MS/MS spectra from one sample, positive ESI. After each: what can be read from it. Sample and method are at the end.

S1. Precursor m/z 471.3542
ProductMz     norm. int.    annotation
70.065        3
86.096        100           C5H12N+
199.180       47            C11H23N2O+
227.175       29            C12H23N2O2+
245.186       14            C12H25N2O3+
Ion formula C24H47N4O5+; adduct and structure open. Confidence 1.00. Elutes at 241 s.

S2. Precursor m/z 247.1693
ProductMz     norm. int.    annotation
58.009        4
73.029        7             C3H5O2+
86.096        5
93.070        5             C7H9+
95.085        8             C7H11+
98.995        5
109.101       6             C8H13+
116.062       5             C9H8+•
119.085       11            C9H11+
131.085       7             C10H11+
133.101       22            C10H13+
135.080       10            C9H11O+
145.101       29            C11H13+
147.116       10            C11H15+
149.096       13            C10H13O+ loss of C6H10O
159.117       7             C12H15+ loss of C4H8O2
161.012       8
174.186       5
185.953       6
187.148       11            C14H19+ loss of C2H4O2
200.021       5
200.199       5
201.164       8             C15H21+ loss of CH2O2
201.943       5
211.148       9             C16H19+ loss of 2 H2O
229.158       34            C16H21O+ loss of H2O
247.169       100           C16H23O2+ (precursor)
Precursor ion composition C16H23O2+; no structure assigned. Elutes at 247 s.

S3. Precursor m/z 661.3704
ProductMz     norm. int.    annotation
70.065        39            C4H8N+
86.096        9             C5H12N+
120.081       13            C8H10N+
130.065       5             C9H8N+
159.092       100           C10H11N2+
160.095       4
170.060       19            C11H8NO+
215.139       88            C10H19N2O3+
233.165       35            C14H21N2O+
256.144       4
261.160       7             C15H21N2O2+
267.111       4
384.191       8             C21H26N3O4+
401.219       4             C21H29N4O4+
Likely formula C36H48N6O6 ([M+H]+, ion C36H49N6O6+). Likely class: Polypeptides. Confidence 0.99. Elutes at 253 s.

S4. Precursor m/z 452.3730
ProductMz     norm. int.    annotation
58.065        4             C3H8N+
114.844       4
125.911       4
398.343       25
416.352       46            C27H46NO2+ loss of 2 H2O
434.363       62            C27H48NO3+ loss of H2O
452.372       100           C27H50NO4+ (precursor)
Ion formula C27H50NO4+; adduct and structure open. Likely class: Steroids and steroid derivatives. Confidence 1.00. Elutes at 269 s.

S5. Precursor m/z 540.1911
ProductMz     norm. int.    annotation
106.065       100           C7H8N+
107.068       3
160.043       14            C6H10NO2S+
163.086       4
164.071       5             C9H10NO2+
173.071       3
191.081       4             C10H11N2O2+
192.066       3
201.066       10
259.071       5
279.112       3
306.123       3
333.090       10
364.129       7
Likely formula C26H29N5O6S ([M+H]+, ion C26H30N5O6S+). Likely class: Peptidomimetics. Confidence 0.97. Elutes at 243 s.

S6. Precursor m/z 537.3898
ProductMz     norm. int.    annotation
84.081        35            C5H10N+
128.071       13            C6H10NO2+
129.102       56            C6H13N2O+
130.086       21            C6H12NO2+
147.113       49            C6H15N2O2+
209.132       6             C16H17+
211.147       3
213.163       5             C16H21+
227.143       7             C16H19O+
229.156       4
255.174       3             C18H23O+
295.205       4             C21H27O+
319.242       18
337.252       48
338.255       4
465.348       5             C30H45N2O2+ loss of H8O4
483.358       100           C30H47N2O3+ loss of 3 H2O
484.361       14
501.368       65            C30H49N2O4+ loss of 2 H2O
502.371       9
519.379       38            C30H51N2O5+ loss of H2O
520.382       6
537.389       88            C30H53N2O6+ (precursor)
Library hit: Lys-CA; C30H52N2O6; [M+H]+; CC(CCC(=O)NC(CCCCN)C(=O)O)C1CCC2C3C(O)CC4CC(O)CCC4(C)C3CC(O)C12C. Elutes at 255 s.

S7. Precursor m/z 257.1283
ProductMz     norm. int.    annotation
91.054        8             C7H7+
136.015       3
145.101       5             C11H13+
154.956       4
184.111       7
202.122       6             C13H16NO+ loss of C2HNO
212.107       29            C14H14NO+ loss of CH3NO
213.065       4             C12H9N2O2+ loss of C3H8
223.116       16
228.088       52            C13H12N2O2+•
229.097       45            C13H13N2O2+ loss of C2H4
229.133       100           C14H17N2O+ loss of CO
230.118       6             C14H16NO2+ loss of HCN
240.101       16
241.098       5             C14H13N2O2+ loss of CH4
242.105       88            C14H14N2O2+•
243.107       5
257.128       97            C15H17N2O2+ (precursor)
Ion formula C15H17N2O2+; adduct and structure open. Confidence 1.00. Elutes at 264 s.

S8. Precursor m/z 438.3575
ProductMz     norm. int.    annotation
59.042        5
70.065        12            C4H8N+
86.096        6             C5H12N+
163.149       6
187.146       7
241.195       13
251.179       23
253.195       13
255.208       9
281.225       6
282.099       6
288.157       7
349.289       75            C26H37+ loss of H11NO4
366.314       60            C26H40N+ loss of H8O4
367.300       26            C26H39O+ loss of H9NO3
384.326       100           C26H42NO+ loss of 3 H2O
402.338       96
420.346       67            C26H46NO3+ loss of H2O
438.359       27            C26H48NO4+ (precursor)
Likely formula C26H47NO4 ([M+H]+, ion C26H48NO4+). Likely class: Steroids and steroid derivatives. Confidence 0.97. Elutes at 265 s.
Possible structures for C26H47NO4 [M+H]+ (probability): CC(CCC(O)CCN)C1CCC2C3C(O)CC4CC(O)CCC4(C)C3CC(O)C12C (in silico): 7% | CC(N)C(O)CCC(C)C1CCC2C3C(O)CC4CC(O)CCC4(C)C3CC(O)C12C (in silico): 5% | other: 88%

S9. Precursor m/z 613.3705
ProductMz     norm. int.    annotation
70.065        45            C4H8N+
72.081        9             C4H10N+
86.096        4
130.065       5             C9H8N+
159.092       93            C10H11N2+
160.096       6
170.060       17            C11H8NO+
171.149       11            C9H19N2O+
187.087       3
199.144       9             C10H19N2O2+
215.140       7             C10H19N2O3+
229.155       100           C11H21N2O3+
230.157       4
239.117       3
256.145       4
398.206       8             C22H28N3O4+
415.232       4
Likely formula C32H48N6O6 ([M+H]+, ion C32H49N6O6+). Likely class: Polypeptides. Confidence 0.98. Elutes at 239 s.
Possible structures for C32H48N6O6 [M+H]+ (probability): CC(C)CC(NC(=O)C1CCCN1C(=O)C(Cc1c[nH]c2ccccc12)NC(=O)C(NC(=O)C(N)C(C)C)C(C)C)C(=O)O (in silico): 7% | CCC(C)C(NC(=O)C1CCCN1C(=O)C(Cc1c[nH]c2ccccc12)NC(=O)C(NC(=O)C(N)C(C)C)C(C)C)C(=O)O (in silico): 6% | other: 87%

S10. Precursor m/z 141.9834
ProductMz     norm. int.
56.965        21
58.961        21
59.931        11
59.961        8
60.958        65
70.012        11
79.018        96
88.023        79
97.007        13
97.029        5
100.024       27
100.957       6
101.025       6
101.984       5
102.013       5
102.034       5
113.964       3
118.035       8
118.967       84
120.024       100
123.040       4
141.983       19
Unknown. Elutes at 238 s.

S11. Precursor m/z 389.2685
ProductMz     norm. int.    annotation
95.086        18            C7H11+
131.085       6             C10H11+
135.080       6             C9H11O+
135.117       5             C10H15+
145.101       6             C11H13+
156.940       5
157.101       10            C12H13+
158.991       5
159.116       7             C12H15+
175.111       5             C12H15O+
197.133       5             C15H17+
209.827       4
211.148       6             C16H19+
215.143       5             C15H19O+
218.989       5
225.163       8             C17H21+
227.143       6             C16H19O+
245.154       8             C16H21O2+
253.158       7
317.226       9             C24H29+ loss of H8O4
335.236       30            C24H31O+ loss of 3 H2O
353.247       100           C24H33O2+ loss of 2 H2O
371.258       42            C24H35O3+ loss of H2O
Ion formula C24H37O4+; adduct and structure open. Likely class: Steroids and steroid derivatives. Confidence 1.00. Elutes at 263 s.

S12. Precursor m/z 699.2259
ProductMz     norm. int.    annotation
106.065       100           C7H8N+
160.043       19            C6H10NO2S+
163.086       7             C9H11N2O+
173.071       3
174.055       8             C10H8NO2+
189.069       4
191.082       6             C10H11N2O2+
192.048       7             C10H10NOS+
201.066       11
259.070       8
279.112       5
287.085       3
333.090       18
350.116       4
Ion formula C32H39N6O8S2+; adduct and structure open. Likely class: Peptidomimetics. Confidence 0.99. Elutes at 243 s.

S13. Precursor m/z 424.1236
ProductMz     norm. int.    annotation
90.977        4
117.057       3
130.065       100
132.044       3
134.060       4
146.060       17
158.060       3
160.076       47            C10H10NO+
196.075       4
200.070       4             C12H10NO2+
312.003       3
383.175       4
Formula only (level 4): ion C19H22NO10+; adduct uncertain. Elutes at 249 s.

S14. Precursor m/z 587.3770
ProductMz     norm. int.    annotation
75.954        1
137.069       4             C5H10N2NaO+
170.996       1
179.090       21            C6H12N4NaO+
180.074       1             C6H11N3NaO2+
197.101       2
233.282       1
413.267       4
431.276       8             C24H40NaO5+
492.994       1
494.155       1
527.344       16            C29H48N2NaO5+ loss of CH4N2O
528.342       2
547.300       1
569.365       17            C30H50N4NaO5+ loss of H2O
570.356       7
587.378       100           C30H52N4NaO6+ (precursor)
Likely formula C30H52N4O6 ([M+Na]+, ion C30H52N4NaO6+). Confidence 0.97. Elutes at 258 s.

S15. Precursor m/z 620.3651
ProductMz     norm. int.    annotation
70.065        7             C4H8N+
72.081        19            C4H10N+
86.096        83            C5H12N+
120.081       47            C8H10N+
185.165       3
197.128       16            C10H17N2O2+
213.160       4             C11H21N2O2+
215.139       49            C10H19N2O3+
219.149       100           C13H19N2O+
220.152       4
243.134       76            C11H19N2O4+
247.144       78            C14H19N2O2+
261.145       4             C11H21N2O5+
311.138       4
Ion formula C31H50N5O8+; adduct and structure open. Confidence 1.00. Elutes at 241 s.

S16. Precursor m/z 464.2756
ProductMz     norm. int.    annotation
58.065        3             C3H8N+
75.063        2
75.093        3
83.063        3
86.096        5             C5H12N+
107.085       3             C8H11+
110.071       19            C5H8N3+
112.087       4             C5H10N3+
116.910       3
121.101       3             C9H13+
156.076       30            C6H10N3O2+
234.240       3
234.262       3
350.256       3
418.270       30            C23H36N3O4+ loss of CH2O2
464.275       100           C24H38N3O6+ (precursor)
Ion formula C24H38N3O6+; adduct and structure open. Confidence 0.96. Elutes at 239 s.

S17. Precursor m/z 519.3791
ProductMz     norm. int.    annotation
81.876        5
83.988        4
84.081        52            C5H10N+
128.070       8             C6H10NO2+
129.102       81            C6H13N2O+
130.086       24            C6H12NO2+
147.113       70            C6H15N2O2+
157.133       5             C8H17N2O+
209.133       10            C16H17+
227.143       10            C16H19O+
316.050       5
319.243       25
337.251       54
338.257       7
391.160       6
415.963       6
480.302       5
483.357       100           C30H47N2O3+ loss of 2 H2O
484.358       10
501.368       77            C30H49N2O4+ loss of H2O
519.378       87            C30H51N2O5+ (precursor)
Ion formula C30H51N2O5+; adduct and structure open. Likely class: Steroids and steroid derivatives. Confidence 1.00. Elutes at 256 s.

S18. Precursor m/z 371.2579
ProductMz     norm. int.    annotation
81.070        4             C6H9+
95.085        6             C7H11+
101.060       3
107.085       4             C8H11+
157.101       7             C12H13+
159.116       8             C12H15+
197.132       4             C15H17+
211.149       6
213.163       7             C16H21+
245.154       4             C16H21O2+
259.169       6             C17H23O2+
311.200       3
317.226       8             C24H29+ loss of 3 H2O
335.236       12            C24H31O+ loss of 2 H2O
353.247       100           C24H33O2+ loss of H2O
354.250       9
371.258       43            C24H35O3+ (precursor)
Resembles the [M+H-H2O]+ spectrum of 12-Ketolithocholic acid (CC(CCC(=O)O)C1CCC2C3CCC4CC(O)CCC4(C)C3CC(=O)C12C, m/z 373.2737); the precursor differs by -H2. Ion formula C24H35O3+. The formula is firmer than the structure. Elutes at 262 s.

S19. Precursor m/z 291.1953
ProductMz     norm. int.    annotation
57.034        10            C3H5O+
67.054        10            C5H7+
69.034        7             C4H5O+
81.070        23            C6H9+
83.085        7             C6H11+
91.054        6             C7H7+
93.070        7             C7H9+
105.070       7             C8H9+
107.086       10            C8H11+
109.065       12            C7H9O+
117.069       8             C9H9+
119.086       25            C9H11+
121.065       12            C8H9O+
121.101       23            C9H13+
131.085       13            C10H11+
133.100       7             C10H13+
135.080       8             C9H11O+
145.101       14            C11H13+
147.080       13            C10H11O+
147.117       7             C11H15+
149.096       22            C10H13O+
161.096       7             C11H13O+
180.057       6
217.160       6             C15H21O+ loss of C3H6O2
228.998       6
257.246       6
273.184       36            C18H25O2+ loss of H2O
291.196       100           C18H27O3+ (precursor)
Ion formula C18H27O3+; adduct and structure open. Confidence 1.00. Elutes at 245 s.

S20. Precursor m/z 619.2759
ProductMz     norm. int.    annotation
70.065        29            C4H8N+
86.096        11            C5H12N+
110.071       12            C5H8N3+
120.081       4
140.071       17            C7H10NO2+
148.076       12            C9H10NO+
164.071       33            C9H10NO2+
166.086       14            C9H12NO2+
176.070       4             C10H10NO2+
218.081       6             C12H12NO3+
219.148       4
229.155       4             C11H21N2O3+
271.144       4             C16H19N2O2+
287.139       16            C16H19N2O3+
297.124       23            C17H17N2O3+
302.147       5
311.139       100           C18H19N2O3+
312.145       32
313.154       47            C18H21N2O3+
337.117       58            C19H17N2O4+
338.125       26            C19H18N2O4+•
339.134       71            C19H19N2O4+
340.137       4
357.144       15            C19H21N2O5+
452.219       63
460.186       32            C26H26N3O5+
461.192       5
478.197       11            C26H28N3O6+
Likely formula C33H38N4O8 ([M+H]+, ion C33H39N4O8+). Likely class: Tetrapyrroles and derivatives. Confidence 0.94. Elutes at 242 s.
Possible structures for C33H38N4O8 [M+H]+ (probability): C=CC1=C(C)C(Cc2[nH]c(C3c4[nH]c(CC5NC(=O)C(C)=C5CCO)c(C)c4C(=O)C3C(=O)O)c(CCC(=O)O)c2C)NC1=O (in silico): 17% | other: 83%

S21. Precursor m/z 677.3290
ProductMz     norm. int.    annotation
70.065        60            C4H8N+
86.096        13            C5H12N+
130.065       14            C9H8N+
159.092       41            C10H11N2+
170.060       16            C11H8NO+
185.092       20            C8H13N2O3+
213.087       18            C9H13N2O4+
229.154       100           C11H21N2O3+
234.128       12            C17H16N+
261.138       3
267.134       6             C13H19N2O4+
289.134       17            C19H17N2O+
306.158       14            C17H18N6+•
309.144       7             C15H21N2O5+
344.140       6             C21H18N3O2+
344.182       12            C15H26N3O6+
386.149       9             C23H20N3O3+
414.144       10            C24H20N3O4+
432.154       10
Likely formula C35H44N6O8 ([M+H]+, ion C35H45N6O8+). Likely class: Polypeptides. Confidence 0.99. Elutes at 242 s.
Possible structures for C35H44N6O8 [M+H]+ (probability): CC(C)CC(NC(=O)C1CCCN1C(=O)C(CC(=O)O)NC(=O)C(Cc1ccccc1)NC(=O)C(N)Cc1c[nH]c2ccccc12)C(=O)O (in silico): 7% | CCC(C)C(NC(=O)C1CCCN1C(=O)C(CC(=O)O)NC(=O)C(Cc1ccccc1)NC(=O)C(N)Cc1c[nH]c2ccccc12)C(=O)O (in silico): 6% | other: 87%

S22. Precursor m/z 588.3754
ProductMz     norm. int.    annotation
70.065        87            C4H8N+
86.096        32            C5H12N+
183.149       3
185.165       36            C10H21N2O+
213.160       46            C11H21N2O2+
263.139       100           C14H19N2O3+
264.142       5
Ion formula C31H50N5O6+; adduct and structure open. Confidence 1.00. Elutes at 245 s.

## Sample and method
Source given for the study: Mammalia
MS platform: Q Exactive
Study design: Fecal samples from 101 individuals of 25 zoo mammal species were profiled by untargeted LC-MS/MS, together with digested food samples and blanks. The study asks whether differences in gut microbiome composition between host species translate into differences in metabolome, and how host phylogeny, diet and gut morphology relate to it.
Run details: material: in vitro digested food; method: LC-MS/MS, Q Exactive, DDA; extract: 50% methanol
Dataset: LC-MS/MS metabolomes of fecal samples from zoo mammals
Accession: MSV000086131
